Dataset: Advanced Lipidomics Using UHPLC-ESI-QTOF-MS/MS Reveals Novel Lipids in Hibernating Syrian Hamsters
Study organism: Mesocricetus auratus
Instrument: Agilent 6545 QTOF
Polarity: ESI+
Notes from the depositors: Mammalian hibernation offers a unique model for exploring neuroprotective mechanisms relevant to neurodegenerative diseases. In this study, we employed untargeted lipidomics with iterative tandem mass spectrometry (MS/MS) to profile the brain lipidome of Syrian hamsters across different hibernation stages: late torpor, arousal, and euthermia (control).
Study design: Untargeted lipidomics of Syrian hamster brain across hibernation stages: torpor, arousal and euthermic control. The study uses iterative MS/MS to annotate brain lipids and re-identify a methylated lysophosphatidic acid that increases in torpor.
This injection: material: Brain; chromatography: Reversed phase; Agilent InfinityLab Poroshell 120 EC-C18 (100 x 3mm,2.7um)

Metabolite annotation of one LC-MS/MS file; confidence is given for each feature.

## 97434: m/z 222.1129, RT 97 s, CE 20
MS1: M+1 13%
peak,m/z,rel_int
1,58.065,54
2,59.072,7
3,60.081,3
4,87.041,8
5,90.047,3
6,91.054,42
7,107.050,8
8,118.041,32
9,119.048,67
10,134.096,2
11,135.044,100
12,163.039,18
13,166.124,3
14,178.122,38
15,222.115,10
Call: The ion is C12H16NO3+. (p = 1.00).
Peaks:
- 58.065: C3H8N+
- 91.054: C7H7+
- 107.050: C7H7O+
- 118.041: C8H6O+•
- 119.048: C8H7O+
- 135.044: C8H7O2+
- 163.039: C9H7O3+
- 178.122: C11H16NO+
- 222.115: precursor

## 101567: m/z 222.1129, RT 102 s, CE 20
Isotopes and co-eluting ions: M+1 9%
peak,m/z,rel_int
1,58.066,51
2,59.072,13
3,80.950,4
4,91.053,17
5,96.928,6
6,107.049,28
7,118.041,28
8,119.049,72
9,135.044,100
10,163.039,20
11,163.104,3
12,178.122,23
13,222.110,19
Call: The ion is C12H16NO3+. (p = 1.00).
Peaks:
- 58.066: C3H8N+
- 107.049: C7H7O+
- 118.041: C8H6O+•
- 119.049: C8H7O+
- 135.044: C8H7O2+
- 163.039: C9H7O3+
- 178.122: C11H16NO+
- 222.110: precursor

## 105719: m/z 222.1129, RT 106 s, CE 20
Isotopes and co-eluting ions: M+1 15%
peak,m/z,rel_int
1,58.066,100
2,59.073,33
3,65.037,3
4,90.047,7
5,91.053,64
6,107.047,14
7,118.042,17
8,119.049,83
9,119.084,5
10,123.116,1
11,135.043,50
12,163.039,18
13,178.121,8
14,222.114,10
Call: The ion is C12H16NO3+. (p = 1.00).
Peaks:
- 58.066: C3H8N+
- 91.053: C7H7+
- 118.042: C8H6O+•
- 119.049: C8H7O+
- 163.039: C9H7O3+
- 222.114: precursor

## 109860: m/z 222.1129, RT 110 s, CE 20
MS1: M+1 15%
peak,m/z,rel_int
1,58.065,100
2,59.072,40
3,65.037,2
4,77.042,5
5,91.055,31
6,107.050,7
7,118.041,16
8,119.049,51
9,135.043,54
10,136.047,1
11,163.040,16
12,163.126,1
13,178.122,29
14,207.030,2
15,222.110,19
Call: The ion is C12H16NO3+. (p = 1.00).
Peaks:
- 58.065: C3H8N+
- 91.055: C7H7+
- 107.050: C7H7O+
- 118.041: C8H6O+•
- 119.049: C8H7O+
- 135.043: C8H7O2+
- 178.122: C11H16NO+
- 222.110: precursor

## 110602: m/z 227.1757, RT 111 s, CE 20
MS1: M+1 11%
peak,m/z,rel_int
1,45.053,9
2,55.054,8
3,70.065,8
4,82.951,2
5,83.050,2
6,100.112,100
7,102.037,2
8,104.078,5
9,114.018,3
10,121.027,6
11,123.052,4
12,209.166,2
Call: The ion is C12H23N2O2+. (p = 0.99).
Peaks:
- 55.054: C4H7+
- 70.065: C4H8N+
- 100.112: C6H14N+
Ranked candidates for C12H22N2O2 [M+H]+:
- 1,8-diazacyclotetradecane-2,7-dione, O=C1CCCCC(=O)NCCCCCCN1, p=0.27
- none of these, p=0.73

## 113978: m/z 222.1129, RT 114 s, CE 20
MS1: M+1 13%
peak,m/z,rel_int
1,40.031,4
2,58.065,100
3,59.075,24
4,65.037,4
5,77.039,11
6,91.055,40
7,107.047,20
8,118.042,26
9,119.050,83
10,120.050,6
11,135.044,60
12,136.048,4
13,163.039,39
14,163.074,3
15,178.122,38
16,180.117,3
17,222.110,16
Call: The ion is C12H16NO3+. (p = 1.00).
Peaks:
- 58.065: C3H8N+
- 77.039: C6H5+
- 91.055: C7H7+
- 118.042: C8H6O+•
- 119.050: C8H7O+
- 135.044: C8H7O2+
- 163.039: C9H7O3+
- 178.122: C11H16NO+
- 222.110: precursor

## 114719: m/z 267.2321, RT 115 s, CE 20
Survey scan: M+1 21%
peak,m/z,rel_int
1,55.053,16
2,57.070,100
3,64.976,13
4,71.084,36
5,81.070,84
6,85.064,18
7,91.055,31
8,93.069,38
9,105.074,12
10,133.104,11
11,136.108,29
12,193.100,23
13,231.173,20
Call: The ion is C17H31O2+. (p = 0.97).
Peaks:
- 57.070: C4H9+
- 81.070: C6H9+
- 91.055: C7H7+
- 93.069: C7H9+

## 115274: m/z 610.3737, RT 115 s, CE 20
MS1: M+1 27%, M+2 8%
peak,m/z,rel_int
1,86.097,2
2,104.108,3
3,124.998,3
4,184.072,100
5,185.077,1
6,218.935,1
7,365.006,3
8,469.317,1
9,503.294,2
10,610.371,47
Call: The ion is C29H57NO10P+. Likely class: Glycerophospholipids. (p = 0.99).
Peaks:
- 184.072: C5H15NO4P+
- 610.371: precursor

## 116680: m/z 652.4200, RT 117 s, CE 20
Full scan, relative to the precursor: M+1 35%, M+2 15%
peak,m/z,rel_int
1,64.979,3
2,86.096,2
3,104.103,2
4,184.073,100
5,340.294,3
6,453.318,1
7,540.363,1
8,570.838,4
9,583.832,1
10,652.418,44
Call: The ion is C32H63NO10P+. Likely class: Glycerophospholipids. (p = 0.99).
Peaks:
- 184.073: C5H15NO4P+
- 652.418: precursor

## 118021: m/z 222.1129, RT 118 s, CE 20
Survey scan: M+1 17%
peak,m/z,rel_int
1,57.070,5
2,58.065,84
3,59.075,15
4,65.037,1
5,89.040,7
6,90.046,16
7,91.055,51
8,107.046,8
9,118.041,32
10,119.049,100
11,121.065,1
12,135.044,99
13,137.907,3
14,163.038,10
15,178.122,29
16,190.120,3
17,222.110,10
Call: The ion is C12H16NO3+. (p = 1.00).
Peaks:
- 57.070: C4H9+
- 58.065: C3H8N+
- 90.046: C7H6+•
- 91.055: C7H7+
- 118.041: C8H6O+•
- 119.049: C8H7O+
- 135.044: C8H7O2+
- 163.038: C9H7O3+
- 178.122: C11H16NO+
- 222.110: precursor

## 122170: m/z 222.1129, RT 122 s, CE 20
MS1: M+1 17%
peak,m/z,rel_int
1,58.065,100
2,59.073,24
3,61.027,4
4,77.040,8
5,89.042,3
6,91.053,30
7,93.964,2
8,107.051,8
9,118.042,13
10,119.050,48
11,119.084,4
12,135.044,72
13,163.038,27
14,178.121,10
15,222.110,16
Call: The ion is C12H16NO3+. (p = 1.00).
Peaks:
- 58.065: C3H8N+
- 91.053: C7H7+
- 119.050: C8H7O+
- 135.044: C8H7O2+
- 163.038: C9H7O3+
- 222.110: precursor

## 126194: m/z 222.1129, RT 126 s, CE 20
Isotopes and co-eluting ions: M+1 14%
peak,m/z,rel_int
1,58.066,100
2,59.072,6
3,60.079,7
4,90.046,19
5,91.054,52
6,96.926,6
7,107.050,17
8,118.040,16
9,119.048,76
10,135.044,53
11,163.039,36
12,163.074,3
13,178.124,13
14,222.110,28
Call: The ion is C12H16NO3+. (p = 1.00).
Peaks:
- 58.066: C3H8N+
- 90.046: C7H6+•
- 91.054: C7H7+
- 107.050: C7H7O+
- 119.048: C8H7O+
- 135.044: C8H7O2+
- 163.039: C9H7O3+
- 222.110: precursor

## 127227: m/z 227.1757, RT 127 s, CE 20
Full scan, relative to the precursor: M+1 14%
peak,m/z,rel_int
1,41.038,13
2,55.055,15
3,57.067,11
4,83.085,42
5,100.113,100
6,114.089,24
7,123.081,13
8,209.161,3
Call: The ion is C12H23N2O2+. (p = 0.99).
Peaks:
- 41.038: C3H5+
- 55.055: C4H7+
- 83.085: C6H11+
- 100.113: C6H14N+
- 123.081: C8H11O+
Ranked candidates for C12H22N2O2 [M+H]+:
- 1,8-diazacyclotetradecane-2,7-dione, O=C1CCCCC(=O)NCCCCCCN1, p=0.27
- none of these, p=0.73

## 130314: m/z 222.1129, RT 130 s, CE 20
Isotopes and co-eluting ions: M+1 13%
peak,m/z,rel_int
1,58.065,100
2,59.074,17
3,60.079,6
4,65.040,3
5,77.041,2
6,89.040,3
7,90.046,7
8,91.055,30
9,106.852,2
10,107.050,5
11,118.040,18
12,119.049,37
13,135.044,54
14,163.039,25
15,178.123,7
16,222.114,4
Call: The ion is C12H16NO3+. (p = 1.00).
Peaks:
- 58.065: C3H8N+
- 91.055: C7H7+
- 107.050: C7H7O+
- 119.049: C8H7O+
- 135.044: C8H7O2+
- 163.039: C9H7O3+
- 178.123: C11H16NO+
- 222.114: precursor

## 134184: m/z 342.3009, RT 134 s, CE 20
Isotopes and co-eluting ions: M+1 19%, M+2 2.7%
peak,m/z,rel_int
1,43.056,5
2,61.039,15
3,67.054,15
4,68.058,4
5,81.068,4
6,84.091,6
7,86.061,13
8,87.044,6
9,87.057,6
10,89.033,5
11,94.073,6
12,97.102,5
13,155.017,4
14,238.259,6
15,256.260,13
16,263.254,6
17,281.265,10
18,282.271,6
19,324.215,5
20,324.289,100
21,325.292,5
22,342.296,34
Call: The ion is C20H40NO3+. (p = 0.97).
Peaks:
- 67.054: C5H7+
- 86.061: C4H8NO+
- 87.044: C4H7O2+
- 324.289: C20H38NO2+
- 342.296: precursor

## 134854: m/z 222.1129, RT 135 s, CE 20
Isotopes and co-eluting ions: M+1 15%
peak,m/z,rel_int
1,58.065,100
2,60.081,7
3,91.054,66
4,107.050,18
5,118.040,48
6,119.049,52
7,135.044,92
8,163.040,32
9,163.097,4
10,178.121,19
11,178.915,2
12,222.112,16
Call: The ion is C12H16NO3+. (p = 1.00).
Peaks:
- 58.065: C3H8N+
- 60.081: C3H10N+
- 91.054: C7H7+
- 107.050: C7H7O+
- 118.040: C8H6O+•
- 119.049: C8H7O+
- 135.044: C8H7O2+
- 222.112: precursor

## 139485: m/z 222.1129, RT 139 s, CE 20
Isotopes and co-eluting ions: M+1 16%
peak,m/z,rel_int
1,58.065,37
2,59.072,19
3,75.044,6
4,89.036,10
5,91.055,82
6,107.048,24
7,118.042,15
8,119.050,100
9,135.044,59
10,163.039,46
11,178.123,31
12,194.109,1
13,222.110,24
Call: The ion is C12H16NO3+. (p = 1.00).
Peaks:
- 58.065: C3H8N+
- 75.044: C3H7O2+
- 91.055: C7H7+
- 107.048: C7H7O+
- 118.042: C8H6O+•
- 119.050: C8H7O+
- 135.044: C8H7O2+
- 163.039: C9H7O3+
- 178.123: C11H16NO+
- 222.110: precursor

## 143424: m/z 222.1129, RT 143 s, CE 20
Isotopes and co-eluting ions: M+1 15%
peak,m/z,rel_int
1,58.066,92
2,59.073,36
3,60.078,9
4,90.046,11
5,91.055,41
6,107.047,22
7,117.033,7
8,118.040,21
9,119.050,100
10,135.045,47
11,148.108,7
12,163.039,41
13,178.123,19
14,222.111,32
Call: The ion is C12H16NO3+. (p = 1.00).
Peaks:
- 58.066: C3H8N+
- 90.046: C7H6+•
- 91.055: C7H7+
- 117.033: C8H5O+
- 119.050: C8H7O+
- 135.045: C8H7O2+
- 163.039: C9H7O3+
- 178.123: C11H16NO+
- 222.111: precursor

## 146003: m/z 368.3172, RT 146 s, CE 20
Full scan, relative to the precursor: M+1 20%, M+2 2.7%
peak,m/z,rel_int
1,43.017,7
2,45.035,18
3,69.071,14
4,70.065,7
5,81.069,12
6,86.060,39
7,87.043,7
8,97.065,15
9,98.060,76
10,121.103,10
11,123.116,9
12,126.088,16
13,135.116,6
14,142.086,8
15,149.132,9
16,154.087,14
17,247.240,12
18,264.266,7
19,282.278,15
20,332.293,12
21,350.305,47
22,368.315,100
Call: The ion is C22H42NO3+. (p = 0.92).
Peaks:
- 69.071: C5H9+
- 70.065: C4H8N+
- 81.069: C6H9+
- 86.060: C4H8NO+
- 87.043: C4H7O2+
- 97.065: C6H9O+
- 98.060: C5H8NO+
- 123.116: C9H15+
- 135.116: C10H15+
- 142.086: C7H12NO2+
- 149.132: C11H17+
- 282.278: C18H36NO+
- 350.305: C22H40NO2+
- 368.315: precursor

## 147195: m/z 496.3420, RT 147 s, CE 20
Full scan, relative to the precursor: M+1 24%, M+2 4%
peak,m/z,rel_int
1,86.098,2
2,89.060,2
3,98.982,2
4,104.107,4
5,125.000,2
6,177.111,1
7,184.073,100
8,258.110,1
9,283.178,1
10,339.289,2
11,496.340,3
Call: [M+H]+ of LPC 16:0, C24H50NO7P (rule-based lipid annotation).
Peaks:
- 184.073: C5H15NO4P+
- 496.340: precursor
